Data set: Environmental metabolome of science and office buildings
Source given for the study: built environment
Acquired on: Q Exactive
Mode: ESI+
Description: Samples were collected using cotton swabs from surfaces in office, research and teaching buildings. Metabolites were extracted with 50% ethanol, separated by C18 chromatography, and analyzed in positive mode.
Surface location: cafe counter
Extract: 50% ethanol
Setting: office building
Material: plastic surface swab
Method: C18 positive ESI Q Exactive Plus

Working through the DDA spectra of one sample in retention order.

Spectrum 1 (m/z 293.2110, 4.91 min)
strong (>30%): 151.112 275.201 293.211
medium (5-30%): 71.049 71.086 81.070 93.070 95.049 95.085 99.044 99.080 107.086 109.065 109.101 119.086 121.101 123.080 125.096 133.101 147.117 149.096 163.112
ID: Composition C18H29O3+; not identified further. Confidence 1.00.
Peak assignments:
293.211 precursor
275.201 C18H27O2+ (loss of H2O)
163.112 C11H15O+
151.112 C10H15O+
149.096 C10H13O+
147.117 C11H15+
133.101 C10H13+
125.096 C8H13O+
123.080 C8H11O+
121.101 C9H13+
119.086 C9H11+
109.101 C8H13+
109.065 C7H9O+
107.086 C8H11+
99.080 C6H11O+
99.044 C5H7O2+
95.085 C7H11+
95.049 C6H7O+
93.070 C7H9+
81.070 C6H9+
71.086 C5H11+
71.049 C4H7O+

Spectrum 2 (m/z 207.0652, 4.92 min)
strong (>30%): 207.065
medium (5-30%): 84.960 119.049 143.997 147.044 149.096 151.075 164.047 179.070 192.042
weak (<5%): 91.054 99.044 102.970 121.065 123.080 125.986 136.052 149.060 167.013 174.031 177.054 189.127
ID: Likely formula C11H10O4 ([M+H]+, ion C11H11O4+). Confidence 0.96.
Peak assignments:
207.065 precursor
192.042 C10H8O4+•
179.070 C10H11O3+ (loss of CO)
177.054 C10H9O3+ (loss of CH2O)
164.047 C9H8O3+•
151.075 C9H11O2+ (loss of C2O2)
149.060 C9H9O2+ (loss of C2H2O2)
147.044 C9H7O2+ (loss of C2H4O2)
136.052 C8H8O2+•
123.080 C8H11O+ (loss of C3O3)
121.065 C8H9O+ (loss of C3H2O3)
119.049 C8H7O+ (loss of C3H4O3)
99.044 C5H7O2+
91.054 C7H7+

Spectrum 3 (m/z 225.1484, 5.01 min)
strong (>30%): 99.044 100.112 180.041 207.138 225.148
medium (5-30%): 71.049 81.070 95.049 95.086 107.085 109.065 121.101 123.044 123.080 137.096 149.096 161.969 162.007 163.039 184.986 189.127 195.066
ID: Composition C13H21O3+; not identified further. Confidence 0.98.
Peak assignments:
225.148 precursor
207.138 C13H19O2+ (loss of H2O)
189.127 C13H17O+ (loss of 2 H2O)
149.096 C10H13O+ (loss of C3H8O2)
137.096 C9H13O+ (loss of C4H8O2)
123.080 C8H11O+
123.044 C7H7O2+
121.101 C9H13+
109.065 C7H9O+
107.085 C8H11+
99.044 C5H7O2+
95.086 C7H11+
95.049 C6H7O+
81.070 C6H9+
71.049 C4H7O+

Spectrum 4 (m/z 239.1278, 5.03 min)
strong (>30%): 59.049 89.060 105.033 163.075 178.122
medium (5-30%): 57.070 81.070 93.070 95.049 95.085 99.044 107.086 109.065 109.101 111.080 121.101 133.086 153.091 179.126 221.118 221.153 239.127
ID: Likely formula C13H18O4 ([M+H]+, ion C13H19O4+). Likely class: Benzene and substituted derivatives. Confidence 0.93.
Peak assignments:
239.127 precursor
221.118 C13H17O3+ (loss of H2O)
163.075 C10H11O2+ (loss of C3H8O2)
153.091 C9H13O2+ (loss of C4H6O2)
133.086 C6H13O3+
121.101 C9H13+
111.080 C7H11O+
109.101 C8H13+
109.065 C7H9O+
107.086 C8H11+
105.033 C7H5O+
99.044 C5H7O2+
95.085 C7H11+
95.049 C6H7O+
93.070 C7H9+
89.060 C4H9O2+
81.070 C6H9+
59.049 C3H7O+
57.070 C4H9+

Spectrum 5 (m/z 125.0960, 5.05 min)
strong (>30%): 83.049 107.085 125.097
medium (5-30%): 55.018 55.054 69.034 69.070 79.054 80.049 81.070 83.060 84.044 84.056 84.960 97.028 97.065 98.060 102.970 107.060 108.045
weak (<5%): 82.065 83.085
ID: Composition C8H13O+; not identified further. Confidence 1.00.
Peak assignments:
125.097 precursor
107.085 C8H11+ (loss of H2O)
97.065 C6H9O+ (loss of C2H4)
83.085 C6H11+ (loss of C2H2O)
83.049 C5H7O+ (loss of C3H6)
81.070 C6H9+ (loss of C2H4O)
79.054 C6H7+ (loss of C2H6O)
69.070 C5H9+ (loss of C3H4O)
69.034 C4H5O+ (loss of C4H8)
55.054 C4H7+ (loss of C4H6O)
55.018 C3H3O+ (loss of C5H10)

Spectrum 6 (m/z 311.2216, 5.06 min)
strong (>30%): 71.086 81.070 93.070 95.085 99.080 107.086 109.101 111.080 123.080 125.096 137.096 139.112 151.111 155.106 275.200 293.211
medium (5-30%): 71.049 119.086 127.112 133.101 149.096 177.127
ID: Composition C18H31O4+; not identified further. Confidence 1.00.
Peak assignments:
293.211 C18H29O3+ (loss of H2O)
275.200 C18H27O2+ (loss of 2 H2O)
177.127 C12H17O+
155.106 C9H15O2+
151.111 C10H15O+
149.096 C10H13O+
139.112 C9H15O+
137.096 C9H13O+
133.101 C10H13+
127.112 C8H15O+
125.096 C8H13O+
123.080 C8H11O+
119.086 C9H11+
111.080 C7H11O+
109.101 C8H13+
107.086 C8H11+
99.080 C6H11O+
95.085 C7H11+
93.070 C7H9+
81.070 C6H9+
71.086 C5H11+
71.049 C4H7O+

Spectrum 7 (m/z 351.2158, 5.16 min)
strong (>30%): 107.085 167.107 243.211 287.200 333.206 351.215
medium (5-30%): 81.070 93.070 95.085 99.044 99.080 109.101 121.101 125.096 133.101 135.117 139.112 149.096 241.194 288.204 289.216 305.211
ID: Composition C20H31O5+; not identified further. Confidence 1.00.
Peak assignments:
351.215 precursor
333.206 C20H29O4+ (loss of H2O)
305.211 C19H29O3+ (loss of CH2O2)
289.216 C19H29O2+ (loss of CH2O3)
287.200 C19H27O2+ (loss of CH2O2 + H2O)
243.211 C18H27+
167.107 C10H15O2+
149.096 C10H13O+
139.112 C9H15O+
135.117 C10H15+
133.101 C10H13+
125.096 C8H13O+
121.101 C9H13+
109.101 C8H13+
107.085 C8H11+
99.080 C6H11O+
99.044 C5H7O2+
95.085 C7H11+
93.070 C7H9+
81.070 C6H9+

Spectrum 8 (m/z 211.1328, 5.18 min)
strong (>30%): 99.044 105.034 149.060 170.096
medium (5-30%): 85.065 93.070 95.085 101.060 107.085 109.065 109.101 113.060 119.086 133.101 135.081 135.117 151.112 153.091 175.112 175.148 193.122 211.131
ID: Likely formula C12H18O3 ([M+H]+, ion C12H19O3+). Confidence 0.94.
Peak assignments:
211.131 precursor
193.122 C12H17O2+ (loss of H2O)
175.112 C12H15O+ (loss of 2 H2O)
153.091 C9H13O2+ (loss of C3H6O)
151.112 C10H15O+ (loss of C2H4O2)
149.060 C9H9O2+ (loss of C3H10O)
135.117 C10H15+ (loss of C2H4O3)
135.081 C9H11O+ (loss of C3H8O2)
133.101 C10H13+ (loss of C2H6O3)
119.086 C9H11+ (loss of C3H8O3)
113.060 C6H9O2+ (loss of C6H10O)
109.101 C8H13+
109.065 C7H9O+
107.085 C8H11+
105.034 C7H5O+
101.060 C5H9O2+
99.044 C5H7O2+
95.085 C7H11+
93.070 C7H9+
85.065 C5H9O+

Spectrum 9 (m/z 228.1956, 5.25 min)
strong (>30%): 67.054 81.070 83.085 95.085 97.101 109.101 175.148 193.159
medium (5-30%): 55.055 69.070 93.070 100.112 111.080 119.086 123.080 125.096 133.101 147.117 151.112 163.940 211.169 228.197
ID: Composition C13H26NO2+; not identified further. Likely class: Fatty Acyls. Confidence 1.00.
Peak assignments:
228.197 precursor
211.169 C13H23O2+ (loss of NH3)
193.159 C13H21O+ (loss of H2O + NH3)
175.148 C13H19+ (loss of 2 H2O + NH3)
151.112 C10H15O+ (loss of C3H11NO)
147.117 C11H15+ (loss of C2H11NO2)
133.101 C10H13+ (loss of C3H13NO2)
125.096 C8H13O+
123.080 C8H11O+
119.086 C9H11+
111.080 C7H11O+
109.101 C8H13+
100.112 C6H14N+
97.101 C7H13+
95.085 C7H11+
93.070 C7H9+
83.085 C6H11+
81.070 C6H9+
69.070 C5H9+
67.054 C5H7+
55.055 C4H7+

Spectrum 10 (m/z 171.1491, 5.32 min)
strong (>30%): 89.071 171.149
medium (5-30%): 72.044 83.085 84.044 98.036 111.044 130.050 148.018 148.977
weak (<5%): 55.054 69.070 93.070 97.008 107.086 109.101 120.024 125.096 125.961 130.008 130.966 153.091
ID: Likely formula C9H18N2O ([M+H]+, ion C9H19N2O+). Confidence 0.90.
Peak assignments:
171.149 precursor
125.096 C8H13O+ (loss of CH6N2)
107.086 C8H11+ (loss of CH8N2O)
89.071 C3H9N2O+ (loss of C6H10)
84.044 C4H6NO+ (loss of C5H13N)
83.085 C6H11+ (loss of C3H8N2O)
72.044 C3H6NO+ (loss of C6H13N)
69.070 C5H9+
55.054 C4H7+
Structure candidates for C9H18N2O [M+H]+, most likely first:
3-Cyclohexyl-1,1-dimethylurea, CN(C)C(=O)NC1CCCCC1: 0.14
other: 0.86

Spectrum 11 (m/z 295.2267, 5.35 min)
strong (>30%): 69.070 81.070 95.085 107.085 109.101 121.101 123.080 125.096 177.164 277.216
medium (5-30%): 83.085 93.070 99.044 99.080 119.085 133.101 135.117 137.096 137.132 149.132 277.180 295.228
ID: Likely formula C18H30O3 ([M+H]+, ion C18H31O3+). Confidence 0.92.
Peak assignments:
295.228 precursor
277.216 C18H29O2+ (loss of H2O)
177.164 C13H21+
149.132 C11H17+
137.132 C10H17+
137.096 C9H13O+
135.117 C10H15+
133.101 C10H13+
125.096 C8H13O+
123.080 C8H11O+
121.101 C9H13+
119.085 C9H11+
109.101 C8H13+
107.085 C8H11+
99.080 C6H11O+
99.044 C5H7O2+
95.085 C7H11+
93.070 C7H9+
83.085 C6H11+
81.070 C6H9+
69.070 C5H9+

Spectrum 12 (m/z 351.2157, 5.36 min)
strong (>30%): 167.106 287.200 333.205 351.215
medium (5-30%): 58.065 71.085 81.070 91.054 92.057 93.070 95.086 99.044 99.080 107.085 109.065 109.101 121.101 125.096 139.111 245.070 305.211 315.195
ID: Composition C20H31O5+; not identified further. Confidence 0.99.
Peak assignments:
351.215 precursor
333.205 C20H29O4+ (loss of H2O)
315.195 C20H27O3+ (loss of 2 H2O)
305.211 C19H29O3+ (loss of CH2O2)
287.200 C19H27O2+ (loss of CH2O2 + H2O)
167.106 C10H15O2+
139.111 C9H15O+
125.096 C8H13O+
121.101 C9H13+
109.101 C8H13+
109.065 C7H9O+
107.085 C8H11+
99.080 C6H11O+
99.044 C5H7O2+
95.086 C7H11+
93.070 C7H9+
91.054 C7H7+
81.070 C6H9+
71.085 C5H11+

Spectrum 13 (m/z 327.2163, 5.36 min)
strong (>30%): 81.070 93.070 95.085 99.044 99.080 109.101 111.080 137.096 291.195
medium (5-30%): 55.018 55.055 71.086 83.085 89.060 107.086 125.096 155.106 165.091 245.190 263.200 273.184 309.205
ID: Likely formula C18H30O5 ([M+H]+, ion C18H31O5+). Confidence 0.79.
Peak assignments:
291.195 C18H27O3+ (loss of 2 H2O)
273.184 C18H25O2+ (loss of 3 H2O)
263.200 C17H27O2+ (loss of CH2O2 + H2O)
245.190 C17H25O+ (loss of CH6O4)
165.091 C10H13O2+
155.106 C9H15O2+
137.096 C9H13O+
125.096 C8H13O+
111.080 C7H11O+
109.101 C8H13+
107.086 C8H11+
99.080 C6H11O+
99.044 C5H7O2+
95.085 C7H11+
93.070 C7H9+
83.085 C6H11+
81.070 C6H9+
71.086 C5H11+
55.055 C4H7+
55.018 C3H3O+

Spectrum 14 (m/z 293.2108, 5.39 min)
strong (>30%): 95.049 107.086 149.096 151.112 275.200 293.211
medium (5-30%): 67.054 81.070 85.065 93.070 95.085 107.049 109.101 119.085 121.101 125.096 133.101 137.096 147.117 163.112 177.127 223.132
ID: Composition C18H29O3+; not identified further. Likely class: Fatty Acyls. Confidence 1.00.
Peak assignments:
293.211 precursor
275.200 C18H27O2+ (loss of H2O)
223.132 C13H19O3+ (loss of C5H10)
177.127 C12H17O+
163.112 C11H15O+
151.112 C10H15O+
149.096 C10H13O+
147.117 C11H15+
137.096 C9H13O+
133.101 C10H13+
125.096 C8H13O+
121.101 C9H13+
119.085 C9H11+
109.101 C8H13+
107.086 C8H11+
107.049 C7H7O+
95.085 C7H11+
95.049 C6H7O+
93.070 C7H9+
85.065 C5H9O+
81.070 C6H9+
67.054 C5H7+

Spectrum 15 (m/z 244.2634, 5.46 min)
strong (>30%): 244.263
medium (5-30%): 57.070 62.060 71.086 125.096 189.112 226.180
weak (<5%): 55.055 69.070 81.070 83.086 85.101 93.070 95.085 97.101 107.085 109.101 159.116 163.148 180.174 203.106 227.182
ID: Likely formula C15H33NO ([M+H]+, ion C15H34NO+). Confidence 0.97.
Peak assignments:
244.263 precursor
109.101 C8H13+
97.101 C7H13+
95.085 C7H11+
85.101 C6H13+
83.086 C6H11+
81.070 C6H9+
71.086 C5H11+
69.070 C5H9+
62.060 C2H8NO+
57.070 C4H9+
55.055 C4H7+
Structure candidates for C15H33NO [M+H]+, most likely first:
2-(tridecan-2-ylamino)ethanol, CCCCCCCCCCCC(C)NCCO: 0.23
other: 0.77

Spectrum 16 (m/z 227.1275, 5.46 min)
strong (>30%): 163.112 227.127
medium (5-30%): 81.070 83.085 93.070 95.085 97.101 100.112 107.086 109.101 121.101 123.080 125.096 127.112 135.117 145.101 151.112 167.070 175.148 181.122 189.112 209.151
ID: Composition C12H19O4+; not identified further. Confidence 1.00.
Peak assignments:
227.127 precursor
189.112 C9H17O4+ (loss of C3H2)
181.122 C11H17O2+ (loss of CH2O2)
167.070 C9H11O3+ (loss of C3H8O)
163.112 C11H15O+ (loss of CH2O2 + H2O)
151.112 C10H15O+ (loss of C2H4O3)
145.101 C11H13+ (loss of CH6O4)
135.117 C10H15+ (loss of C2H4O4)
127.112 C8H15O+
125.096 C8H13O+
123.080 C8H11O+
121.101 C9H13+
109.101 C8H13+
107.086 C8H11+
97.101 C7H13+
95.085 C7H11+
93.070 C7H9+
83.085 C6H11+
81.070 C6H9+

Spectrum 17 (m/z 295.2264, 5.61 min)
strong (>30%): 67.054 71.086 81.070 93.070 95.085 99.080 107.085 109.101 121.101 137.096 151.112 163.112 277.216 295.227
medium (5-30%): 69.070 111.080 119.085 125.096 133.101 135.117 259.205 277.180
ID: Composition C18H31O3+; not identified further. Confidence 1.00.
Peak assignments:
295.227 precursor
277.216 C18H29O2+ (loss of H2O)
259.205 C18H27O+ (loss of 2 H2O)
163.112 C11H15O+
151.112 C10H15O+
137.096 C9H13O+
135.117 C10H15+
133.101 C10H13+
125.096 C8H13O+
121.101 C9H13+
119.085 C9H11+
111.080 C7H11O+
109.101 C8H13+
107.085 C8H11+
99.080 C6H11O+
95.085 C7H11+
93.070 C7H9+
81.070 C6H9+
71.086 C5H11+
69.070 C5H9+
67.054 C5H7+

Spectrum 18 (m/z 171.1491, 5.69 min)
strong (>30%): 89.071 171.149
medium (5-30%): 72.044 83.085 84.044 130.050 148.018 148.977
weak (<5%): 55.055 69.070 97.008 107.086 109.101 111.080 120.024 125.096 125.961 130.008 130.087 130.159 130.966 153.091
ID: Likely formula C9H18N2O ([M+H]+, ion C9H19N2O+). Confidence 0.90.
Peak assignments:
171.149 precursor
125.096 C8H13O+ (loss of CH6N2)
107.086 C8H11+ (loss of CH8N2O)
89.071 C3H9N2O+ (loss of C6H10)
84.044 C4H6NO+ (loss of C5H13N)
83.085 C6H11+ (loss of C3H8N2O)
72.044 C3H6NO+ (loss of C6H13N)
55.055 C4H7+
Structure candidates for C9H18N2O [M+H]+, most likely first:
3-Cyclohexyl-1,1-dimethylurea, CN(C)C(=O)NC1CCCCC1: 0.14
other: 0.86

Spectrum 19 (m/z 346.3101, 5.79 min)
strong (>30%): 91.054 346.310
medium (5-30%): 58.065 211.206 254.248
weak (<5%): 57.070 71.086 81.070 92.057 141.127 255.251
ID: Likely formula C23H40NO ([M]+, ion C23H40NO+). Likely class: Benzene and substituted derivatives. Confidence 0.88.
Peak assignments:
346.310 precursor
254.248 C16H32NO+ (loss of C7H8)
211.206 C14H27O+
141.127 C9H17O+
91.054 C7H7+
71.086 C5H11+
58.065 C3H8N+
57.070 C4H9+
Structure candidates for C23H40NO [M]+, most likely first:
CC(=O)CCCCCCCCCCCC[N+](C)(C)Cc1ccccc1: 0.06
CCCCCCCCCCCC(=O)CC[N+](C)(C)Cc1ccccc1 (in silico): 0.04
CCCCCCCCC(=O)CCCCC[N+](C)(C)Cc1ccccc1 (in silico): 0.03
other: 0.87

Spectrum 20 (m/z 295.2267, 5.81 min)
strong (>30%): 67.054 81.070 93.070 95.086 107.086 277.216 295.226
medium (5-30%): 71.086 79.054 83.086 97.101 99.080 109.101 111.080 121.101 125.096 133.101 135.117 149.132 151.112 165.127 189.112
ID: Composition C18H31O3+; not identified further. Confidence 1.00.
Peak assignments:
295.226 precursor
277.216 C18H29O2+ (loss of H2O)
165.127 C11H17O+
151.112 C10H15O+
149.132 C11H17+
135.117 C10H15+
133.101 C10H13+
125.096 C8H13O+
121.101 C9H13+
111.080 C7H11O+
109.101 C8H13+
107.086 C8H11+
99.080 C6H11O+
97.101 C7H13+
95.086 C7H11+
93.070 C7H9+
83.086 C6H11+
81.070 C6H9+
79.054 C6H7+
71.086 C5H11+
67.054 C5H7+
